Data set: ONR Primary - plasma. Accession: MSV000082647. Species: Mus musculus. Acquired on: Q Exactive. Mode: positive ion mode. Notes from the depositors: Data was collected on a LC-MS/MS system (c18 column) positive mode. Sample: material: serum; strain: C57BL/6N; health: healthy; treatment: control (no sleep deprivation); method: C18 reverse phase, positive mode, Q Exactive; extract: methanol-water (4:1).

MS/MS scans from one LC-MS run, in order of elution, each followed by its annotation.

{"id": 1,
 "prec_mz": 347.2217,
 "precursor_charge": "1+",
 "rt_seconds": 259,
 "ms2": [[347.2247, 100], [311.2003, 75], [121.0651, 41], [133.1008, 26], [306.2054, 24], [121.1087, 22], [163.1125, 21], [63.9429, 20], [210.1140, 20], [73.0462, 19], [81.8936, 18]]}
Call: The ion is C21H31O4+. Confidence 0.96.

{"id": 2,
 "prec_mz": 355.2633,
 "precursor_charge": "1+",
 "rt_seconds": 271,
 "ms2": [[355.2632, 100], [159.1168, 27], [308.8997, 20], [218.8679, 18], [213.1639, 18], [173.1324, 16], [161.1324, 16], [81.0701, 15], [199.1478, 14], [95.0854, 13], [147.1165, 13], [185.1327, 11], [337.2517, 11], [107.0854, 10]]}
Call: The ion is C24H35O2+. Confidence 0.99.

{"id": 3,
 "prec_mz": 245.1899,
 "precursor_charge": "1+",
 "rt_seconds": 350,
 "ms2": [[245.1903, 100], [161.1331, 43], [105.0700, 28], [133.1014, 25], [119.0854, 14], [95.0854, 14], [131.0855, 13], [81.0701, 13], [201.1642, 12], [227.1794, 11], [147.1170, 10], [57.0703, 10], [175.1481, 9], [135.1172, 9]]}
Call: The ion is C17H25O+. Confidence 1.00.

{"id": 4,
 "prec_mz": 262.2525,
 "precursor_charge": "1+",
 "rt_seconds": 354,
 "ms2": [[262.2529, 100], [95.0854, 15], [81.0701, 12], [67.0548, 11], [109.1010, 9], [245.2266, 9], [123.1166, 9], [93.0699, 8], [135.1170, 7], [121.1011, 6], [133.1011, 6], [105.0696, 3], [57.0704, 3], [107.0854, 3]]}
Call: The ion is C18H32N+. Confidence 0.99.

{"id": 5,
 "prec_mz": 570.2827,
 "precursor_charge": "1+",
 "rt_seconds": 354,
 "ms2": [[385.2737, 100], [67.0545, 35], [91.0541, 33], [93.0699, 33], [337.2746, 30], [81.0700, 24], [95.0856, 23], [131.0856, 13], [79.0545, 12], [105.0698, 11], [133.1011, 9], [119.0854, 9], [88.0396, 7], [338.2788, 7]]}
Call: The ion is C28H45NO9P+. Likely class: Glycerophospholipids. Confidence 1.00.

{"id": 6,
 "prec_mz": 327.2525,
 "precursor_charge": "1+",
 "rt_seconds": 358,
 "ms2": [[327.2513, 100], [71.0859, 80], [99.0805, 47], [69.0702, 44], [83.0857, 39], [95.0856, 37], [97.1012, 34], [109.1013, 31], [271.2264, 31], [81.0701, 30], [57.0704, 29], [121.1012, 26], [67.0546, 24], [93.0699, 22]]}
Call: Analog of MG 18:1; mass difference -30.0470, -C2H6. (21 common, 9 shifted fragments) That gives C19H34O4 ([M+H]+). The scaffold is a hypothesis.

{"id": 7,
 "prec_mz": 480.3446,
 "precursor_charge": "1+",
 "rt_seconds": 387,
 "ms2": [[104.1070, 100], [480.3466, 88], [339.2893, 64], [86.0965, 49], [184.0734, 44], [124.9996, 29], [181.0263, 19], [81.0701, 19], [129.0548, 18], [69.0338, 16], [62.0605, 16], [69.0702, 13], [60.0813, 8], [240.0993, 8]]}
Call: Likely formula C24H50NO6P ([M+H]+, ion C24H51NO6P+). Confidence 0.95.

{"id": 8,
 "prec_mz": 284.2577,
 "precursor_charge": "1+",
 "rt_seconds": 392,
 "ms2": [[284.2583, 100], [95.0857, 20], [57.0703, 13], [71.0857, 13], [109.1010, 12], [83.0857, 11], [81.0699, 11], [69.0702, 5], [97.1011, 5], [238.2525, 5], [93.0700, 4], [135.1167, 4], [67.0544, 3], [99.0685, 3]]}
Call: Ion formula probably C17H34NO2+. Confidence 0.82.

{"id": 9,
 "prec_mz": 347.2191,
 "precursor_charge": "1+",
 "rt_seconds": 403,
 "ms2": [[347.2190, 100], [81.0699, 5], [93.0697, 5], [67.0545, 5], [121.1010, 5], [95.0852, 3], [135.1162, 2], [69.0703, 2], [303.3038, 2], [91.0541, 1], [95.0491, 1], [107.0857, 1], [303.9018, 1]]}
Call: The ion is C19H32NaO4+. This ion alone may not settle the call. Confidence 0.95.

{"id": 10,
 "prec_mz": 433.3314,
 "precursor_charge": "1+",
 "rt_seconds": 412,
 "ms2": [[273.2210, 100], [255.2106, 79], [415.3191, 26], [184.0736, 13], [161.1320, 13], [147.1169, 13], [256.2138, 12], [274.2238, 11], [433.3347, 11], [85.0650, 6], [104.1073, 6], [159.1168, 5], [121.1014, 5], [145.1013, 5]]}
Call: The ion is C27H45O4+. Confidence 1.00.

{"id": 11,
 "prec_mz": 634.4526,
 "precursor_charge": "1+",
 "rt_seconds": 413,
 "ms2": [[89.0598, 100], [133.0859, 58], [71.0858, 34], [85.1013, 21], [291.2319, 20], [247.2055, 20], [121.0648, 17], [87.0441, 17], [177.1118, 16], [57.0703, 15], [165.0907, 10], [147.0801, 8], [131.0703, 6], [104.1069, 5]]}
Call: The ion is C33H64NO10+. Confidence 1.00.

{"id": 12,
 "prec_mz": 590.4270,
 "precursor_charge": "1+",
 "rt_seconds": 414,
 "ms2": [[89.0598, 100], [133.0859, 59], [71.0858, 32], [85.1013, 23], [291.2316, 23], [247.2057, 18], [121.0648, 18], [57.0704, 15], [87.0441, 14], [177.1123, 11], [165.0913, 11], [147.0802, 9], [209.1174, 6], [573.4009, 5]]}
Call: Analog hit: Nonoxynol-9 | CCCCCCCCCc1ccc(OCCOCCOCCOCCOCCOCCOCCOCCOCCO)cc1 | [M+NH4]+ | delta -44.0262 | -C2H4O. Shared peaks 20, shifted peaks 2. Ion C31H60NO9+, neutral C31H56O9.

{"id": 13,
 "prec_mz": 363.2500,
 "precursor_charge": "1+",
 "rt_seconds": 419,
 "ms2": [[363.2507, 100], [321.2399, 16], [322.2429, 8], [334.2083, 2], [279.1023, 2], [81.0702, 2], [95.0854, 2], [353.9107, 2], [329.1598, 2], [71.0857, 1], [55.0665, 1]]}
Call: The ion is C20H36NaO4+. This ion alone may not settle the call. Confidence 0.97.

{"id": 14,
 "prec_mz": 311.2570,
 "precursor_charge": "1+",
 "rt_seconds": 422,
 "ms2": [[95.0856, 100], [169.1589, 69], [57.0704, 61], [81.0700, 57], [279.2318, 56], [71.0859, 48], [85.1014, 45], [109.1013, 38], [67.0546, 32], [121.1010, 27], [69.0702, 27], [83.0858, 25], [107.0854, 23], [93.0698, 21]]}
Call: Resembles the [M+H-H2O]+ spectrum of 8-hydroxy-8-(3-octyloxiran-2-yl)octanoic acid (CCCCCCCCC1OC1C(O)CCCCCCC(=O)O, m/z 297.2424); the precursor differs by +CH2. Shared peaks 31, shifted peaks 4. That gives C19H35O3+. Reads as one more CH2 (methylated form or homolog). Treat the relationship as a lead only.

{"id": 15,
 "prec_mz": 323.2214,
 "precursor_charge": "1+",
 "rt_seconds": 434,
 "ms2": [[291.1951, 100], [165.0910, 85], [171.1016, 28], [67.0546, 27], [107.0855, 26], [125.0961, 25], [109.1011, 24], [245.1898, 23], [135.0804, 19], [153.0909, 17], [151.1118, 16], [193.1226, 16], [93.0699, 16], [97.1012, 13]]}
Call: The ion is C19H31O4+. Likely class: Fatty Acyls. Confidence 0.98.

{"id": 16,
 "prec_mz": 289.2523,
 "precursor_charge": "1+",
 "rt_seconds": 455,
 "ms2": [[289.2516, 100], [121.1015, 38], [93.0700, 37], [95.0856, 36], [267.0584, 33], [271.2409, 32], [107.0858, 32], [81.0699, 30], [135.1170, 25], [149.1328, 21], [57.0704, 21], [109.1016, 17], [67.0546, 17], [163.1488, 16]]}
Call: The ion is C20H33O+. Confidence 1.00.

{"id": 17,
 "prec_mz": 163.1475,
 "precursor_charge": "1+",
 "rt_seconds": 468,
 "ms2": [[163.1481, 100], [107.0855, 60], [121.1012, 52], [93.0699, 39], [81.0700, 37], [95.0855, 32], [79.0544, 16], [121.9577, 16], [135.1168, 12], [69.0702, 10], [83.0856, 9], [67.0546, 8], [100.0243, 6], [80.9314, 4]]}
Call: The ion is C12H19+. Confidence 0.99.

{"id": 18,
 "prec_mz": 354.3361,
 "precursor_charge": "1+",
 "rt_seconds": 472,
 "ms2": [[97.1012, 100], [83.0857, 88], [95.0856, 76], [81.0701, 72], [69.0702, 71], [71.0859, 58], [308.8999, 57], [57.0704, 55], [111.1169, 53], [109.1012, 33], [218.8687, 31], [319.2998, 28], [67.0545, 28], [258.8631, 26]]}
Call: The ion is C22H44NO2+. Confidence 1.00.

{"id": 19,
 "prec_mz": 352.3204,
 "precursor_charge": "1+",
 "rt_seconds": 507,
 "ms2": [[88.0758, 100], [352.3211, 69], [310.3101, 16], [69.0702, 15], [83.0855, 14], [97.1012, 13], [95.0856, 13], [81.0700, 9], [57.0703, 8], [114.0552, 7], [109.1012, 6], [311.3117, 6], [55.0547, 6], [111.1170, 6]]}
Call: The ion is C22H42NO2+. Confidence 1.00.

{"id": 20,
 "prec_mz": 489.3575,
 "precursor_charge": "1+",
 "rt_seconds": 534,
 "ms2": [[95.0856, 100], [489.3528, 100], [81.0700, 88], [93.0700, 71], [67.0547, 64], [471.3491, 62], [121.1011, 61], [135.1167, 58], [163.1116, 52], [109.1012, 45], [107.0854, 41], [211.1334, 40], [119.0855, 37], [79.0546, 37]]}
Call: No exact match. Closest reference: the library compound, CC(C(O)C=CC(C)(C)O)C1CCC2(C)C3C(=O)C=C4C(CCC(O)C4(C)C)C3(C)CCC12C ([M+H]+ 473.3625), shifted by +15.9949 (+O). 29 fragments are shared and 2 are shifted. So [M+H]+ of C30H48O5. The formula is firmer than the structure.

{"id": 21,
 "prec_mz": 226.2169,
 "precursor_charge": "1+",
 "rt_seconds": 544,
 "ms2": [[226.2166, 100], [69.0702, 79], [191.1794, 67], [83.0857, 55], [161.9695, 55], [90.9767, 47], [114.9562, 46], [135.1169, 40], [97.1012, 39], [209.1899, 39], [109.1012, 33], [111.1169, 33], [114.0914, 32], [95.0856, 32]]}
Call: The ion is C14H28NO+. Likely class: Fatty Acyls. Confidence 1.00.

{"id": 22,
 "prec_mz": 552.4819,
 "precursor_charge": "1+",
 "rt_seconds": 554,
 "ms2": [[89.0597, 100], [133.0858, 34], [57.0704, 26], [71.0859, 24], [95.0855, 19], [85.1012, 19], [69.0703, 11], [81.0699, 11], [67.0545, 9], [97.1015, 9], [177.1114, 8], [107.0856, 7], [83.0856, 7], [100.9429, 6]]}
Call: Likely formula C30H62O7 ([M+NH4]+, ion C30H66NO7+). Likely class: Organooxygen compounds. Confidence 0.94.
Ranked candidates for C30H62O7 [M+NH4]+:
  CCCCCCCCCCCCCCCCCCOCCOCCOCCOCCOCCOCCO 0.62
  other 0.38

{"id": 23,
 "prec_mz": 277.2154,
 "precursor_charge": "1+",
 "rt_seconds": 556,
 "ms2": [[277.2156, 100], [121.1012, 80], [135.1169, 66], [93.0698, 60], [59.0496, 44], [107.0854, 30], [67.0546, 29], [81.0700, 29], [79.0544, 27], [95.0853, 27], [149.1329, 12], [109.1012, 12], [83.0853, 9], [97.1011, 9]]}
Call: Level 3: C18H30O3 | [M+H-H2O]+ | FA 18:3;O or isomer. Only the carbons, unsaturation and extra oxygens of the chain are known.

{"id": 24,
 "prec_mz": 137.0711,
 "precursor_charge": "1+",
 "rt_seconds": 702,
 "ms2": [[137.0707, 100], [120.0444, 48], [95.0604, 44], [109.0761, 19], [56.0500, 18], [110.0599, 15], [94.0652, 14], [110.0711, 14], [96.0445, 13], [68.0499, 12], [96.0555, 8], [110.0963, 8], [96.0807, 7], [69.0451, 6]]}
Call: The ion is C7H9N2O+. Confidence 0.99.
